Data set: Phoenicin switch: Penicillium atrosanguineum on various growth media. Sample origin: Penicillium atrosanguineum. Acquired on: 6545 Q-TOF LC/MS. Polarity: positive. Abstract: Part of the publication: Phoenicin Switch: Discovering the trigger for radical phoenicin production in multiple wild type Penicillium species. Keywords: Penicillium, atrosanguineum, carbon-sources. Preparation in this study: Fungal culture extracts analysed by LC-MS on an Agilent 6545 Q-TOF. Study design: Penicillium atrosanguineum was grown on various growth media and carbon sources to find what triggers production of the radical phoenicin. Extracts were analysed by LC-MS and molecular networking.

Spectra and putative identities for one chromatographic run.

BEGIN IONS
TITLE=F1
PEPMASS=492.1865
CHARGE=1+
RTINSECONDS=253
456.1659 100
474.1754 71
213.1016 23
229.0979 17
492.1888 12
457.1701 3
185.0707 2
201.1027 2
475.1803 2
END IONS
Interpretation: C25H26N5O6+; most likely C25H25N5O6 as [M+H]+. No structure assigned. Likely class: Diazanaphthalenes. Estimated probability 0.93.
Structure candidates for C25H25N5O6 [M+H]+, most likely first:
- CC1(CO)NC2N(C1=O)c1ccccc1C2(O)CC1C(=O)NC(C)(O)c2nc3ccccc3c(=O)n21 (in silico), p=11%
- other, p=89%
Peak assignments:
- 213.1016 C13H13N2O+
- 229.0979 C13H13N2O2+
- 456.1659 C25H22N5O4+ (2 H2O lost)
- 474.1754 C25H24N5O5+ (H2O lost)
- 492.1888 C25H26N5O6+ precursor

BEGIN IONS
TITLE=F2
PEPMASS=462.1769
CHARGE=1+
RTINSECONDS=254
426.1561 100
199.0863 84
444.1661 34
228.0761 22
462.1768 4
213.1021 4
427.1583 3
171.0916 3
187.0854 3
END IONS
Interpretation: C24H24N5O5+; most likely C24H23N5O5 as [M+H]+. No structure assigned. Likely class: Diazanaphthalenes. Estimated probability 0.98.
Structure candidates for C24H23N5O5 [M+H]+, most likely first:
- 3-hydroxyfumiquinazoline a, CC1NC2N(C1=O)c1ccccc1C2(O)CC1C(=O)NC(C)(O)c2nc3ccccc3c(=O)n21, p=18%
- other, p=82%
Peak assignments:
- 199.0863 C12H11N2O+
- 228.0761 C12H10N3O2+
- 426.1561 C24H20N5O3+ (2 H2O lost)
- 444.1661 C24H22N5O4+ (H2O lost)
- 462.1768 C24H24N5O5+ precursor

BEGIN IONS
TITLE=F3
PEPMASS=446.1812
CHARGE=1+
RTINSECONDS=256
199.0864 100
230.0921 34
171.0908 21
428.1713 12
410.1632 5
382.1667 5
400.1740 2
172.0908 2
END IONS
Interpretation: Level 2: Fumiquinazoline a | C24H23N5O4 | [M+H]+ | CC1NC2N(C1=O)c1ccccc1C2(O)CC1C(=O)NC(C)c2nc3ccccc3c(=O)n21.
Peak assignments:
- 171.0908 C11H11N2+
- 199.0864 C12H11N2O+
- 230.0921 C12H12N3O2+
- 428.1713 C24H22N5O3+ (H2O lost)

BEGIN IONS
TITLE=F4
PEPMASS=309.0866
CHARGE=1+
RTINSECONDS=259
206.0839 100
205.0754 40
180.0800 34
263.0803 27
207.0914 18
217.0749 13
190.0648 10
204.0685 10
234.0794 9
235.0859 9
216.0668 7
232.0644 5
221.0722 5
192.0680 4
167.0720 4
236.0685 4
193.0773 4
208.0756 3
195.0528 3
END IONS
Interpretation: C17H13N2O4+; most likely C17H12N2O4 as [M+H]+. No structure assigned. Estimated probability 0.99.
Structure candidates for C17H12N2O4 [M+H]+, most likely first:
- Flazin, O=C(O)c1cc2c([nH]c3ccccc32)c(-c2ccc(CO)o2)n1, p=47%
- O=C1c2ccncc2-c2[nH]c(=O)c3cc(CO)c(CO)cc3c21, p=8%
- O=C1c2ncccc2-c2[nH]c(=O)c3cc(CO)c(CO)cc3c21, p=7%
- O=C1c2cnccc2-c2[nH]c(=O)c3cc(CO)c(CO)cc3c21, p=6%
- Cc1c(C(=O)O)cc2n(c1=O)C(O)c1cc3ccccc3nc1-2 (in silico), p=3%
- other, p=29%
Peak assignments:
- 180.0800 C13H10N+ (C4H3NO4 lost)
- 190.0648 C14H8N+ (C3H5NO4 lost)
- 205.0754 C14H9N2+ (C3H4O4 lost)
- 206.0839 C14H10N2+•
- 207.0914 C14H11N2+ (C3H2O4 lost)
- 217.0749 C15H9N2+ (C2H4O4 lost)
- 235.0859 C15H11N2O+ (C2H2O3 lost)
- 263.0803 C16H11N2O2+ (CH2O2 lost)

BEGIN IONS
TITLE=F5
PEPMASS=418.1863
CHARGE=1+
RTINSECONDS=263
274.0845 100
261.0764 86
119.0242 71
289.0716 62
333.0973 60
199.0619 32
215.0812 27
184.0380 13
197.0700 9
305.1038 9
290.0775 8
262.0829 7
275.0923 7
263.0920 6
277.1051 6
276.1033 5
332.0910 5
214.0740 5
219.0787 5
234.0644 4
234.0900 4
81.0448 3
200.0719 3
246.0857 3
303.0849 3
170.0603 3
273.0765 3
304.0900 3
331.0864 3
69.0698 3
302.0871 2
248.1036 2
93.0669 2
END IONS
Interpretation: C23H24N5O3+; most likely C23H23N5O3 as [M+H]+. No structure assigned. Estimated probability 0.92.
Peak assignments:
- 197.0700 C12H9N2O+
- 199.0619 C10H7N4O+
- 215.0812 C12H11N2O2+
- 234.0900 C16H12NO+ (C7H12N4O2 lost)
- 261.0764 C15H9N4O+ (C8H15NO2 lost)
- 263.0920 C15H11N4O+ (C8H13NO2 lost)
- 274.0845 C16H10N4O+•
- 275.0923 C16H11N4O+ (C7H13NO2 lost)
- 289.0716 C16H9N4O2+ (C7H15NO lost)
- 305.1038 C17H13N4O2+ (C6H11NO lost)
- 333.0973 C18H13N4O3+ (C5H11N lost)

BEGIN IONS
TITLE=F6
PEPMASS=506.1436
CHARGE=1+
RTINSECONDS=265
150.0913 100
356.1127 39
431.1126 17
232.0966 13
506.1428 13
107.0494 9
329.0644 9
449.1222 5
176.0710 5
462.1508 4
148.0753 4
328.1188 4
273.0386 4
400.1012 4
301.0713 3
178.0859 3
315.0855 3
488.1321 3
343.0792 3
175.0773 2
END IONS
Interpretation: Best ion formula, uncertain: C27H24NO9+. Estimated probability 0.61.
Peak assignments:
- 107.0494 C7H7O+
- 150.0913 C9H12NO+
- 176.0710 C10H10NO2+
- 232.0966 C13H14NO3+
- 329.0644 C17H13O7+ (C10H11NO2 lost)
- 356.1127 C19H18NO6+ (C8H6O3 lost)
- 431.1126 C25H19O7+ (C2H5NO2 lost)
- 449.1222 C25H21O8+ (C2H3NO lost)
- 506.1428 C27H24NO9+ precursor

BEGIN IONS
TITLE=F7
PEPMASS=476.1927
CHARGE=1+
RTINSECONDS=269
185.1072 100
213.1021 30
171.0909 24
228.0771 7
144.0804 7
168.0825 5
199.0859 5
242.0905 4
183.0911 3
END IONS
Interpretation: Level 3: related to the [M+H]+ ion of Scequinadoline I, CC(C)C1(O)NC(=O)C(CC2(O)c3ccccc3N3C(=O)C(C)(C)NC32)n2c1nc1ccccc1c2=O, with -C2H4 (-28.0313 Da). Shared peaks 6, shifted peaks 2. So [M+H]+ of C25H25N5O5. The scaffold is a hypothesis.
Peak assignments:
- 144.0804 C10H10N+
- 183.0911 C12H11N2+
- 185.1072 C12H13N2+
- 199.0859 C12H11N2O+
- 213.1021 C13H13N2O+
- 228.0771 C12H10N3O2+

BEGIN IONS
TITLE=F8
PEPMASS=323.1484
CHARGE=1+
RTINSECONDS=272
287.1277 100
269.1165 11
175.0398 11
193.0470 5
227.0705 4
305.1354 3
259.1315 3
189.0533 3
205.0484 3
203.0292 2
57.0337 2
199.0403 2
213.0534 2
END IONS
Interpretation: C17H23O6+; most likely C17H22O6 as [M+H]+. No structure assigned. Estimated probability 0.91.
Peak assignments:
- 227.0705 C14H11O3+ (C3H12O3 lost)
- 269.1165 C17H17O3+ (3 H2O lost)
- 287.1277 C17H19O4+ (2 H2O lost)

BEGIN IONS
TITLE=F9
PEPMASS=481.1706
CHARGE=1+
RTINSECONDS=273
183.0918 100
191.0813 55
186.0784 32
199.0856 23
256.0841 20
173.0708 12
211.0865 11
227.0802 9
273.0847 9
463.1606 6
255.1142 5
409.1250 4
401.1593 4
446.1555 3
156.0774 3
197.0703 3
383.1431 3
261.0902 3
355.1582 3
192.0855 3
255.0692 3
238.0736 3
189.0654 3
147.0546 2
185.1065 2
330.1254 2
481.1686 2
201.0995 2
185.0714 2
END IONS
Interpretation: C24H25N4O7+; most likely C24H24N4O7 as [M+H]+. No structure assigned. Estimated probability 0.91.
Peak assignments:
- 173.0708 C10H9N2O+
- 183.0918 C12H11N2+
- 186.0784 C11H10N2O+•
- 191.0813 C10H11N2O2+
- 199.0856 C12H11N2O+
- 211.0865 C13H11N2O+
- 227.0802 C13H11N2O2+
- 256.0841 C14H12N2O3+•
- 463.1606 C24H23N4O6+ (H2O lost)
- 481.1686 C24H25N4O7+ precursor

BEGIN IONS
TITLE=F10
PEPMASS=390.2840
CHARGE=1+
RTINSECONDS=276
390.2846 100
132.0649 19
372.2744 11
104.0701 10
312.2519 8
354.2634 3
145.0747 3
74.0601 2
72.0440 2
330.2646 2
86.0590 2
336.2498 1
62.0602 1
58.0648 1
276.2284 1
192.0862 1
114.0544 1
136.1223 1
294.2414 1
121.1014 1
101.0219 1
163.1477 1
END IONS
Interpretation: Best ion formula, uncertain: C20H40NO6+. Estimated probability 0.76.
Structure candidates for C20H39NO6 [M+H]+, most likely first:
- sphingofungin B, CCCCCCC(O)CCCCCCC=CC(O)C(O)C(O)C(N)C(=O)O, p=7%
- 5-amino-1,2,3,4-tetrahydroxyicosane-6,7-dione, CCCCCCCCCCCCCC(=O)C(=O)C(N)C(O)C(O)C(O)CO, p=3%
- CCCCCCCCCCCCC1(O)OC(CO)C(O)C(O)C1NC(C)=O, p=3%
- other, p=87%
Peak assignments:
- 58.0648 C3H8N+
- 62.0602 C2H8NO+
- 72.0440 C3H6NO+
- 74.0601 C3H8NO+
- 86.0590 C4H8NO+
- 104.0701 C4H10NO2+
- 114.0544 C5H8NO2+
- 132.0649 C5H10NO3+
- 192.0862 C7H14NO5+ (C13H26O lost)
- 312.2519 C18H34NO3+ (C2H6O3 lost)
- 330.2646 C18H36NO4+ (C2H4O2 lost)
- 354.2634 C20H36NO4+ (2 H2O lost)
- 372.2744 C20H38NO5+ (H2O lost)
- 390.2846 C20H40NO6+ precursor

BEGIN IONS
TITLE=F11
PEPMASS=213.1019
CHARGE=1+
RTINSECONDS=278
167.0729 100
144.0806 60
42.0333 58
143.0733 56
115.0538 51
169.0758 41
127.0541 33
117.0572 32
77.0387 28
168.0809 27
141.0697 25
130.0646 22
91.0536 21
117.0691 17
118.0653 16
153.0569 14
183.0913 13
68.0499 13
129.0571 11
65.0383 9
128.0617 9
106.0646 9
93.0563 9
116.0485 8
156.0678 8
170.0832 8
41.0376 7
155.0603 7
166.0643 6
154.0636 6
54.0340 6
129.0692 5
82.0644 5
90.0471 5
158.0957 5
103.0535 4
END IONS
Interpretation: Ion formula C13H13N2O+; adduct and structure open. Estimated probability 0.97.
Peak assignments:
- 41.0376 C3H5+ (C10H8N2O lost)
- 42.0333 C2H4N+ (C11H9NO lost)
- 54.0340 C3H4N+ (C10H9NO lost)
- 65.0383 C5H5+ (C8H8N2O lost)
- 68.0499 C4H6N+ (C9H7NO lost)
- 77.0387 C6H5+ (C7H8N2O lost)
- 82.0644 C5H8N+ (C8H5NO lost)
- 91.0536 C7H7+ (C6H6N2O lost)
- 103.0535 C8H7+ (C5H6N2O lost)
- 106.0646 C7H8N+ (C6H5NO lost)
- 115.0538 C9H7+ (C4H6N2O lost)
- 116.0485 C8H6N+ (C5H7NO lost)
- 117.0572 C8H7N+•
- 117.0691 C9H9+ (C4H4N2O lost)
- 118.0653 C8H8N+ (C5H5NO lost)
- 127.0541 C10H7+ (C3H6N2O lost)
- 129.0692 C10H9+ (C3H4N2O lost)
- 130.0646 C9H8N+ (C4H5NO lost)
- 141.0697 C11H9+ (C2H4N2O lost)
- 143.0733 C10H9N+•
- 144.0806 C10H10N+ (C3H3NO lost)
- 153.0569 C11H7N+•
- 155.0603 C10H7N2+ (C3H6O lost)
- 158.0957 C11H12N+ (C2HNO lost)
- 166.0643 C12H8N+ (CH5NO lost)
- 167.0729 C12H9N+•
- 168.0809 C12H10N+ (CH3NO lost)
- 169.0758 C11H9N2+ (C2H4O lost)
- 183.0913 C12H11N2+ (CH2O lost)

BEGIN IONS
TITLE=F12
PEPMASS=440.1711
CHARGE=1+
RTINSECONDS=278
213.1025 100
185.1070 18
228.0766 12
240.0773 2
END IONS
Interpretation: Ion formula C25H22N5O3+; adduct and structure open. Estimated probability 0.98.
Peak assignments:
- 185.1070 C12H13N2+
- 213.1025 C13H13N2O+
- 228.0766 C12H10N3O2+

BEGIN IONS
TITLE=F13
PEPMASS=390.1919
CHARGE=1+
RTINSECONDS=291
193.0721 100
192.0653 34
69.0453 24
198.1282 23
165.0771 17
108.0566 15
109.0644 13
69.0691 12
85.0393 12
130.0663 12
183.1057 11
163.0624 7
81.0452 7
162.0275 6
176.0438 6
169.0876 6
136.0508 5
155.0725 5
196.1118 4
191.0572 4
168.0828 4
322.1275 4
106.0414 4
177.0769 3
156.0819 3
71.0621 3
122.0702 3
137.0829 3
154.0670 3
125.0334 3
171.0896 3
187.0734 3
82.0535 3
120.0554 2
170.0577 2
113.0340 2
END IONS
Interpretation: [M+H]+ of Roquefortine C (C22H23N5O2); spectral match. C=CC(C)(C)C12CC3C(=O)NC(=Cc4c[nH]cn4)C(=O)N3C1Nc1ccccc12 The isomer C=CC(C)(C)C12Cc3c(O)nc(Cc4c[nH]cn4)c(=O)n3C1Nc1ccccc12 fits about as well.
Peak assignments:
- 69.0453 C3H5N2+
- 69.0691 C5H9+
- 81.0452 C4H5N2+
- 85.0393 C3H5N2O+
- 108.0566 C7H8O+•
- 109.0644 C7H9O+
- 120.0554 C6H6N3+
- 122.0702 C6H8N3+
- 136.0508 C6H6N3O+
- 165.0771 C7H9N4O+
- 193.0721 C8H9N4O2+ (C14H15N lost)
- 196.1118 C14H14N+ (C8H10N4O2 lost)
- 198.1282 C14H16N+ (C8H8N4O2 lost)

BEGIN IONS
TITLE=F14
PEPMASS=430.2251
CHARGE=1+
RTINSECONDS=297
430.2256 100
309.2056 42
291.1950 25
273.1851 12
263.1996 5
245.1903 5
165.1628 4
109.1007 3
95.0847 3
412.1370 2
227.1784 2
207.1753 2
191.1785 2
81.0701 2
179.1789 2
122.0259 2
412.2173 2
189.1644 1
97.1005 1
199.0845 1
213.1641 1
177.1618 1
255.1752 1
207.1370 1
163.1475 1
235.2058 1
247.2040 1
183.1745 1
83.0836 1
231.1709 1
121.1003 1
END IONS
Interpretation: Ion formula C21H36NO6S+; adduct and structure open. Estimated probability 0.96.
Peak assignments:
- 81.0701 C6H9+
- 95.0847 C7H11+
- 109.1007 C8H13+
- 122.0259 C3H8NO2S+
- 165.1628 C12H21+
- 179.1789 C13H23+
- 191.1785 C14H23+
- 227.1784 C17H23+
- 245.1903 C17H25O+ (C4H11NO5S lost)
- 263.1996 C17H27O2+ (C4H9NO4S lost)
- 273.1851 C18H25O2+ (C3H11NO4S lost)
- 291.1950 C18H27O3+ (C3H9NO3S lost)
- 309.2056 C18H29O4+ (C3H7NO2S lost)
- 430.2256 C21H36NO6S+ precursor

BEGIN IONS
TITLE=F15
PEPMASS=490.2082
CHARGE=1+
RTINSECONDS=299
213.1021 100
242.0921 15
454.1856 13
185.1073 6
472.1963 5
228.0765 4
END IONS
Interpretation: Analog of Scequinadoline I (CC(C)C1(O)NC(=O)C(CC2(O)c3ccccc3N3C(=O)C(C)(C)NC32)n2c1nc1ccccc1c2=O); mass difference -14.0157, -CH2. (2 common, 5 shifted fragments) Formula C26H27N5O5, [M+H]+. Suggests one CH2 fewer (demethylated form or lower homolog). The formula is firmer than the structure.
Peak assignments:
- 185.1073 C12H13N2+
- 213.1021 C13H13N2O+
- 242.0921 C13H12N3O2+
- 454.1856 C26H24N5O3+ (2 H2O lost)
- 472.1963 C26H26N5O4+ (H2O lost)

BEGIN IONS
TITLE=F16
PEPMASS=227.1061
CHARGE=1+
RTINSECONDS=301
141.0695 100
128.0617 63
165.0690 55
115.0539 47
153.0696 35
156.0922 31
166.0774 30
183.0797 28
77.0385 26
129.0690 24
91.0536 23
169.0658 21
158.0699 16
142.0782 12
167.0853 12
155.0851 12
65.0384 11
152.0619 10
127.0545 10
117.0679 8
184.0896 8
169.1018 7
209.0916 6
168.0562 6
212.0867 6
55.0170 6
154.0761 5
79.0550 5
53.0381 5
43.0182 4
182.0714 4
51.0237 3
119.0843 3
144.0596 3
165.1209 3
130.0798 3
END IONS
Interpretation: Ion formula C15H15O2+; adduct and structure open. May be an in-source fragment. Estimated probability 0.99.
Peak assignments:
- 43.0182 C2H3O+ (C13H12O lost)
- 53.0381 C4H5+ (C11H10O2 lost)
- 55.0170 C3H3O+ (C12H12O lost)
- 65.0384 C5H5+ (C10H10O2 lost)
- 77.0385 C6H5+ (C9H10O2 lost)
- 79.0550 C6H7+ (C9H8O2 lost)
- 91.0536 C7H7+ (C8H8O2 lost)
- 115.0539 C9H7+ (C6H8O2 lost)
- 127.0545 C10H7+ (C5H8O2 lost)
- 128.0617 C10H8+•
- 129.0690 C10H9+ (C5H6O2 lost)
- 141.0695 C11H9+ (C4H6O2 lost)
- 142.0782 C11H10+•
- 152.0619 C12H8+•
- 153.0696 C12H9+ (C3H6O2 lost)
- 155.0851 C12H11+ (C3H4O2 lost)
- 156.0922 C12H12+•
- 165.0690 C13H9+ (C2H6O2 lost)
- 166.0774 C13H10+•
- 167.0853 C13H11+ (C2H4O2 lost)
- 169.1018 C13H13+ (C2H2O2 lost)
- 183.0797 C13H11O+ (C2H4O lost)

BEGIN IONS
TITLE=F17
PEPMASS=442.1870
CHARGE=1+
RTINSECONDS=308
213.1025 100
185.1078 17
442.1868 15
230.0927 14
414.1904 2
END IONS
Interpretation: Ion formula C25H24N5O3+; adduct and structure open. Likely class: Diazanaphthalenes. Estimated probability 1.00.
Peak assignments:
- 185.1078 C12H13N2+
- 213.1025 C13H13N2O+
- 230.0927 C12H12N3O2+
- 442.1868 C25H24N5O3+ precursor

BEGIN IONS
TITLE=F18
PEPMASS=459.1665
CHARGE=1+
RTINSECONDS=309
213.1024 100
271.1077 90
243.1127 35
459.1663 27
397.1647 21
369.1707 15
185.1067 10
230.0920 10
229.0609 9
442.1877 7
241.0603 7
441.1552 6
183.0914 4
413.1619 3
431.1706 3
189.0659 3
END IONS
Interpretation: Ion formula C25H23N4O5+; adduct and structure open. Estimated probability 0.99.
Structure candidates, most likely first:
- CC(=O)c1nc2ccccc2c(=O)n1C1CC2(OC1=O)c1ccccc1N1C(=O)C(C)(C)NC12 as [M+H]+, p=9%
- CC(=O)c1nc2ccccc2c(=O)n1C(CC1(O)c2ccccc2N2C(=O)C(C)(C)NC21)C(=O)O as [M+H-H2O]+, p=4%
- other, p=87%
Peak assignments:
- 185.1067 C12H13N2+
- 213.1024 C13H13N2O+
- 229.0609 C12H9N2O3+
- 230.0920 C12H12N3O2+
- 241.0603 C13H9N2O3+
- 243.1127 C14H15N2O2+
- 271.1077 C15H15N2O3+ (C10H8N2O2 lost)
- 369.1707 C23H21N4O+ (C2H2O4 lost)
- 397.1647 C24H21N4O2+ (CH2O3 lost)
- 441.1552 C25H21N4O4+ (H2O lost)
- 459.1663 C25H23N4O5+ precursor
